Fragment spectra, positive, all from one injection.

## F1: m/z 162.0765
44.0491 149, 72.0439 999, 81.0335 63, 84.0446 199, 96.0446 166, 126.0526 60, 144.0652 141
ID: Composition C6H12NO4+; not identified further. Likely class: Organooxygen compounds. May be an in-source fragment. Eluted at 0.9 min.
Peak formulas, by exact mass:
44.0491 C2H6N+
72.0439 C3H6NO+ loss of C3H6O3
81.0335 C5H5O+ loss of CH7NO3
84.0446 C4H6NO+ loss of C2H6O3
96.0446 C5H6NO+ loss of CH6O3
144.0652 C6H10NO3+ loss of H2O

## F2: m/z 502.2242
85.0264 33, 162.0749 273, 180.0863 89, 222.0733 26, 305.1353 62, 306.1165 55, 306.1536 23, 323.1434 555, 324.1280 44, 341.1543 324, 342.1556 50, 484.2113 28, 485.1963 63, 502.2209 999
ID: Likely formula C18H35N3O13 ([M+H]+, ion C18H36N3O13+). Likely class: Organooxygen compounds. Eluted at 1.0 min.
Possible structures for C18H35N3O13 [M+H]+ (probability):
Chitintriose, NC(C=O)C(O)C(OC1OC(CO)C(OC2OC(CO)C(O)C(O)C2N)C(O)C1N)C(O)CO, p=0.17
Glucosaminide, NC1C(OC2C(CO)OC(OC3C(CO)OC(O)C(N)C3O)C(N)C2O)OC(CO)C(O)C1O, p=0.14
something else, p=0.69
Peak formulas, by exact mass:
162.0749 C6H12NO4+
180.0863 C6H14NO5+
305.1353 C12H21N2O7+
306.1165 C12H20NO8+
306.1536 C13H24NO7+
323.1434 C12H23N2O8+
324.1280 C12H22NO9+
341.1543 C12H25N2O9+
484.2113 C18H34N3O12+ loss of H2O
485.1963 C18H33N2O13+ loss of NH3
502.2209 C18H36N3O13+ (precursor)

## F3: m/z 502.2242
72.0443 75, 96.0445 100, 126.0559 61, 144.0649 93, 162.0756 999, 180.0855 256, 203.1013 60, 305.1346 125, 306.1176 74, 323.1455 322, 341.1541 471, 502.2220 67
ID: Likely formula C18H35N3O13 ([M+H]+, ion C18H36N3O13+). Likely class: Organooxygen compounds. Eluted at 1.0 min.
Possible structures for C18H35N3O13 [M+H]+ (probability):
Chitintriose, NC(C=O)C(O)C(OC1OC(CO)C(OC2OC(CO)C(O)C(O)C2N)C(O)C1N)C(O)CO, p=0.17
Glucosaminide, NC1C(OC2C(CO)OC(OC3C(CO)OC(O)C(N)C3O)C(N)C2O)OC(CO)C(O)C1O, p=0.14
something else, p=0.69
Peak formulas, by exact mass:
72.0443 C3H6NO+
96.0445 C5H6NO+
126.0559 C6H8NO2+
144.0649 C6H10NO3+
162.0756 C6H12NO4+
180.0855 C6H14NO5+
203.1013 C8H15N2O4+
305.1346 C12H21N2O7+
306.1176 C12H20NO8+
323.1455 C12H23N2O8+
341.1541 C12H25N2O9+
502.2220 C18H36N3O13+ (precursor)

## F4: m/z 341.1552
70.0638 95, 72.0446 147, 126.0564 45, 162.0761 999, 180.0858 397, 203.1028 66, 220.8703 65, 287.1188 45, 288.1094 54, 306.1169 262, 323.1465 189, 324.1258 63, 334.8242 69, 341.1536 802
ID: Putatively Glycan Chitobiose (C12H24N2O9, [M+H]+): NC1C(OC2C(CO)OC(O)C(N)C2O)OC(CO)C(O)C1O Isomers are not excluded. Compound class: Organic oxygen compounds > Organooxygen compounds. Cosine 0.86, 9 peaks. May be an in-source fragment of F2. Eluted at 1.0 min.
Peak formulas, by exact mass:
162.0761 C6H12NO4+
180.0858 C6H14NO5+
203.1028 C8H15N2O4+
306.1169 C12H20NO8+ loss of H2O + NH3
323.1465 C12H23N2O8+ loss of H2O
341.1536 C12H25N2O9+ (precursor)

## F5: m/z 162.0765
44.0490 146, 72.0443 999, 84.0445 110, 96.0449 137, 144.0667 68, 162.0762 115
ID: Composition C6H12NO4+; not identified further. Likely class: Organooxygen compounds. May be an in-source fragment. Eluted at 1.0 min.
Peak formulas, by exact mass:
44.0490 C2H6N+
72.0443 C3H6NO+ loss of C3H6O3
84.0445 C4H6NO+ loss of C2H6O3
96.0449 C5H6NO+ loss of CH6O3
162.0762 C6H12NO4+ (precursor)

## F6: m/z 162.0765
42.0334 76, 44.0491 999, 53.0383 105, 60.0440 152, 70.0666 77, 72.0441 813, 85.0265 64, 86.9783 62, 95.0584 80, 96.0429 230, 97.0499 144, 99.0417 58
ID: Composition C6H12NO4+; not identified further. May be an in-source fragment. Eluted at 1.0 min.
Peak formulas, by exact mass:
42.0334 C2H4N+
44.0491 C2H6N+
53.0383 C4H5+
60.0440 C2H6NO+
72.0441 C3H6NO+ loss of C3H6O3

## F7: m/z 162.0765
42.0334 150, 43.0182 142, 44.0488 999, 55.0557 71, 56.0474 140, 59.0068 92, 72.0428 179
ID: Composition C6H12NO4+; not identified further. May be an in-source fragment. Eluted at 1.0 min.
Peak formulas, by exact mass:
42.0334 C2H4N+
43.0182 C2H3O+
44.0488 C2H6N+

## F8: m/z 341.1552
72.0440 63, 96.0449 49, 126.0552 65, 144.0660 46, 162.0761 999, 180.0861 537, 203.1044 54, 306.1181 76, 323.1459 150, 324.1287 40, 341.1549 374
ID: Level 2: Glycan Chitobiose | C12H24N2O9 | [M+H]+ | NC1C(OC2C(CO)OC(O)C(N)C2O)OC(CO)C(O)C1O. Class: Organooxygen compounds. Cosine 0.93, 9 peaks. Possibly an in-source product of F3. Eluted at 1.0 min.
Peak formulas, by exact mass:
126.0552 C6H8NO2+
144.0660 C6H10NO3+
162.0761 C6H12NO4+
180.0861 C6H14NO5+
306.1181 C12H20NO8+ loss of H2O + NH3
323.1459 C12H23N2O8+ loss of H2O
324.1287 C12H22NO9+ loss of NH3
341.1549 C12H25N2O9+ (precursor)

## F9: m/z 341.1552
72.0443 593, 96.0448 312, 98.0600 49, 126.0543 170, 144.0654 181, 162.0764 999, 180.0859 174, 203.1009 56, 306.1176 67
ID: Likely formula C12H24N2O9 ([M+H]+, ion C12H25N2O9+). Eluted at 1.0 min.
Possible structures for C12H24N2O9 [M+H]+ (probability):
Glycan Chitobiose, NC1C(OC2C(CO)OC(O)C(N)C2O)OC(CO)C(O)C1O, p=0.30
beta-GlcpN-(1->3)-GlcpN, NC1C(OC2C(N)C(O)OC(CO)C2O)OC(CO)C(O)C1O, p=0.08
lactosediamine, NC(C=O)C(O)C(OC1OC(CO)C(O)C(O)C1N)C(O)CO, p=0.06
NC1C(OC2OC(CO)C(O)C(O)C2N)OC(CO)C(O)C1O, p=0.04
NC1C(OC2C(O)CC(N)(O)OC2CO)OC(CO)C(O)C1O, p=0.04
something else, p=0.48
Peak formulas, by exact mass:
72.0443 C3H6NO+
96.0448 C5H6NO+
98.0600 C5H8NO+
126.0543 C6H8NO2+
144.0654 C6H10NO3+
162.0764 C6H12NO4+
180.0859 C6H14NO5+
306.1176 C12H20NO8+ loss of H2O + NH3

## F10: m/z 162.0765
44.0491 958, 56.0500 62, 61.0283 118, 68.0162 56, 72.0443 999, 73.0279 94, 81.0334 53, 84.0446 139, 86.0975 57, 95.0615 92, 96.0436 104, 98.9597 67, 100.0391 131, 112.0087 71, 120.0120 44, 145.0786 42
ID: Composition C6H12NO4+; not identified further. May be an in-source fragment. May be an in-source fragment of F8. Eluted at 1.0 min.
Peak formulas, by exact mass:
44.0491 C2H6N+
56.0500 C3H6N+
61.0283 C2H5O2+
72.0443 C3H6NO+ loss of C3H6O3
73.0279 C3H5O2+ loss of C3H7NO2
81.0334 C5H5O+ loss of CH7NO3
84.0446 C4H6NO+ loss of C2H6O3
96.0436 C5H6NO+ loss of CH6O3
100.0391 C4H6NO2+ loss of C2H6O2

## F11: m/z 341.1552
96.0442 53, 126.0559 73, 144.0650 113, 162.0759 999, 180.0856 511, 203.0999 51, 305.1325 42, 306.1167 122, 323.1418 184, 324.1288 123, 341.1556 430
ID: [M+H]+, C12H24N2O9, NC1C(OC2C(CO)OC(O)C(N)C2O)OC(CO)C(O)C1O, Glycan Chitobiose [level 2]. (Organic oxygen compounds / Organooxygen compounds). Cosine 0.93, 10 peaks. Eluted at 1.1 min.
Peak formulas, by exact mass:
144.0650 C6H10NO3+
162.0759 C6H12NO4+
180.0856 C6H14NO5+
305.1325 C12H21N2O7+ loss of 2 H2O
306.1167 C12H20NO8+ loss of H2O + NH3
324.1288 C12H22NO9+ loss of NH3
341.1556 C12H25N2O9+ (precursor)

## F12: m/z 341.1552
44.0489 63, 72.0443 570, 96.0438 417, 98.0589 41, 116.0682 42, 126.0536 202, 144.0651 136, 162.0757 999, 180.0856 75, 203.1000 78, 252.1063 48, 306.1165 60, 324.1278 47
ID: Likely formula C12H24N2O9 ([M+H]+, ion C12H25N2O9+). Likely class: Organooxygen compounds. Eluted at 1.1 min.
Possible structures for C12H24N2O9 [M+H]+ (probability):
Glycan Chitobiose, NC1C(OC2C(CO)OC(O)C(N)C2O)OC(CO)C(O)C1O, p=0.30
beta-GlcpN-(1->3)-GlcpN, NC1C(OC2C(N)C(O)OC(CO)C2O)OC(CO)C(O)C1O, p=0.08
lactosediamine, NC(C=O)C(O)C(OC1OC(CO)C(O)C(O)C1N)C(O)CO, p=0.06
NC1C(OC2OC(CO)C(O)C(O)C2N)OC(CO)C(O)C1O, p=0.04
NC1C(OC2C(O)CC(N)(O)OC2CO)OC(CO)C(O)C1O, p=0.04
something else, p=0.48
Peak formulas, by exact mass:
44.0489 C2H6N+
72.0443 C3H6NO+
96.0438 C5H6NO+
98.0589 C5H8NO+
144.0651 C6H10NO3+
162.0757 C6H12NO4+
180.0856 C6H14NO5+
252.1063 C9H18NO7+ loss of C3H7NO2
306.1165 C12H20NO8+ loss of H2O + NH3
324.1278 C12H22NO9+ loss of NH3

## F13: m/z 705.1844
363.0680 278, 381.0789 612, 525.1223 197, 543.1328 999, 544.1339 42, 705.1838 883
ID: Likely formula C27H38O20 ([M+Na]+, ion C27H38NaO20+). Eluted at 1.1 min.
Peak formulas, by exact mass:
381.0789 C15H18NaO10+
525.1223 C21H26NaO14+
705.1838 C27H38NaO20+ (precursor)

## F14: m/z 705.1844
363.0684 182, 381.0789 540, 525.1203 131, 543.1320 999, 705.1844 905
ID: Likely formula C27H38O20 ([M+Na]+, ion C27H38NaO20+). Eluted at 1.1 min.
Peak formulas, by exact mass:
381.0789 C15H18NaO10+
525.1203 C21H26NaO14+
543.1320 C21H28NaO15+
705.1844 C27H38NaO20+ (precursor)

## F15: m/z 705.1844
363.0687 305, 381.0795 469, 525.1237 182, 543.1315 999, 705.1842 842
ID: Likely formula C27H38O20 ([M+Na]+, ion C27H38NaO20+). Eluted at 1.2 min.
Peak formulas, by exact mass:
381.0795 C15H18NaO10+
543.1315 C21H28NaO15+
705.1842 C27H38NaO20+ (precursor)

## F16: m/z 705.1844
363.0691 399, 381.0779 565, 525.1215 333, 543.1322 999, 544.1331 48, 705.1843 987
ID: Composition C27H38NaO20+; not identified further. Eluted at 1.2 min.
Peak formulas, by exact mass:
381.0779 C15H18NaO10+
525.1215 C21H26NaO14+
543.1322 C21H28NaO15+
705.1843 C27H38NaO20+ (precursor)

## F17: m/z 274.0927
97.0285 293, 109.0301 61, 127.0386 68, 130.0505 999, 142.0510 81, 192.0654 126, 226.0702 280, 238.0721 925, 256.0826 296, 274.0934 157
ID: Composition C11H16NO7+; not identified further. Likely class: Carboxylic acids and derivatives. Eluted at 1.2 min.
Possible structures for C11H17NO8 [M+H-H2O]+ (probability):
N-Fructosyl pyroglutamate, O=C(O)C1CCC(=O)N1CC1(O)OC(CO)C(O)C1O, p=0.12
O=C(O)C1CCC(=O)N1CC1(O)OCC(O)C(O)C1O, p=0.07
O=C(CN1C(=O)CCC1C(=O)O)C(O)C(O)C(O)CO, p=0.04
something else, p=0.77
Peak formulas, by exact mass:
97.0285 C5H5O2+
127.0386 C6H7O3+
130.0505 C5H8NO3+
192.0654 C10H10NO3+ loss of CH6O4
226.0702 C10H12NO5+ loss of CH4O2
238.0721 C11H12NO5+ loss of 2 H2O
256.0826 C11H14NO6+ loss of H2O
274.0934 C11H16NO7+ (precursor)

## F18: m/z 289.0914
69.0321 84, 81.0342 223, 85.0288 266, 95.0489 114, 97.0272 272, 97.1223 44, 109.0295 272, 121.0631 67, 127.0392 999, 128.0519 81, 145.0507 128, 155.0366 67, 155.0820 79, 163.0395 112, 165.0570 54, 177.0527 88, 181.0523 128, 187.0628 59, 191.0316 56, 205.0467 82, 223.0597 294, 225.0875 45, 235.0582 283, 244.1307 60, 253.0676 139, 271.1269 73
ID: Composition C12H17O8+; not identified further. Eluted at 1.3 min.
Peak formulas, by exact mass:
81.0342 C5H5O+
85.0288 C4H5O2+
95.0489 C6H7O+
97.0272 C5H5O2+
127.0392 C6H7O3+
163.0395 C9H7O3+
223.0597 C11H11O5+ loss of CH6O3
235.0582 C12H11O5+ loss of 3 H2O

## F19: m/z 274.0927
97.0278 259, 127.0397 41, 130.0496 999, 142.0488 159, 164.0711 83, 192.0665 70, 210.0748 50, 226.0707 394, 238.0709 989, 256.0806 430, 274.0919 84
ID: Composition C11H16NO7+; not identified further. Likely class: Carboxylic acids and derivatives. Eluted at 1.3 min.
Possible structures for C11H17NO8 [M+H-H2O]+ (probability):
N-Fructosyl pyroglutamate, O=C(O)C1CCC(=O)N1CC1(O)OC(CO)C(O)C1O, p=0.12
O=C(O)C1CCC(=O)N1CC1(O)OCC(O)C(O)C1O, p=0.07
O=C(CN1C(=O)CCC1C(=O)O)C(O)C(O)C(O)CO, p=0.04
something else, p=0.77
Peak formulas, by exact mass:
97.0278 C5H5O2+
127.0397 C6H7O3+
130.0496 C5H8NO3+
142.0488 C6H8NO3+
164.0711 C9H10NO2+
192.0665 C10H10NO3+ loss of CH6O4
210.0748 C10H12NO4+ loss of CH2O2 + H2O
226.0707 C10H12NO5+ loss of CH4O2
238.0709 C11H12NO5+ loss of 2 H2O
256.0806 C11H14NO6+ loss of H2O
274.0919 C11H16NO7+ (precursor)

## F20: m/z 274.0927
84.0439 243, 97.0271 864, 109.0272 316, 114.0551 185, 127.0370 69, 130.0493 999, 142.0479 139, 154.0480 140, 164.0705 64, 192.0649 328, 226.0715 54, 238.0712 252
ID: Composition C11H16NO7+; not identified further. Likely class: Carboxylic acids and derivatives. Eluted at 1.3 min.
Possible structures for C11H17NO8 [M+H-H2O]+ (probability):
N-Fructosyl pyroglutamate, O=C(O)C1CCC(=O)N1CC1(O)OC(CO)C(O)C1O, p=0.12
O=C(O)C1CCC(=O)N1CC1(O)OCC(O)C(O)C1O, p=0.07
O=C(CN1C(=O)CCC1C(=O)O)C(O)C(O)C(O)CO, p=0.04
something else, p=0.77
Peak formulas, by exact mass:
84.0439 C4H6NO+
109.0272 C6H5O2+
114.0551 C5H8NO2+
130.0493 C5H8NO3+
164.0705 C9H10NO2+
192.0649 C10H10NO3+ loss of CH6O4
226.0715 C10H12NO5+ loss of CH4O2
238.0712 C11H12NO5+ loss of 2 H2O

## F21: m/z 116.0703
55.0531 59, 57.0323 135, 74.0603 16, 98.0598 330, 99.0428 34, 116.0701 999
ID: Composition C5H10NO2+; not identified further. Eluted at 1.3 min.
Peak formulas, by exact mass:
55.0531 C4H7+ loss of CH3NO2
57.0323 C3H5O+ loss of C2H5NO
74.0603 C3H8NO+ loss of C2H2O
98.0598 C5H8NO+ loss of H2O
99.0428 C5H7O2+ loss of NH3
116.0701 C5H10NO2+ (precursor)

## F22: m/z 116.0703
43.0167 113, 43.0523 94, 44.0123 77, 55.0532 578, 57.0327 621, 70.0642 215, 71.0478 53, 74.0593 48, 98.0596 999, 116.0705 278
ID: Composition C5H10NO2+; not identified further. Eluted at 1.3 min.
Peak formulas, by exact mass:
44.0123 CH2NO+ loss of C4H8O
55.0532 C4H7+ loss of CH3NO2
57.0327 C3H5O+ loss of C2H5NO
70.0642 C4H8N+ loss of CH2O2
74.0593 C3H8NO+ loss of C2H2O
98.0596 C5H8NO+ loss of H2O
116.0705 C5H10NO2+ (precursor)

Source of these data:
Source: Penicillium atrosanguineum
MS platform: 6545 Q-TOF LC/MS
Preparation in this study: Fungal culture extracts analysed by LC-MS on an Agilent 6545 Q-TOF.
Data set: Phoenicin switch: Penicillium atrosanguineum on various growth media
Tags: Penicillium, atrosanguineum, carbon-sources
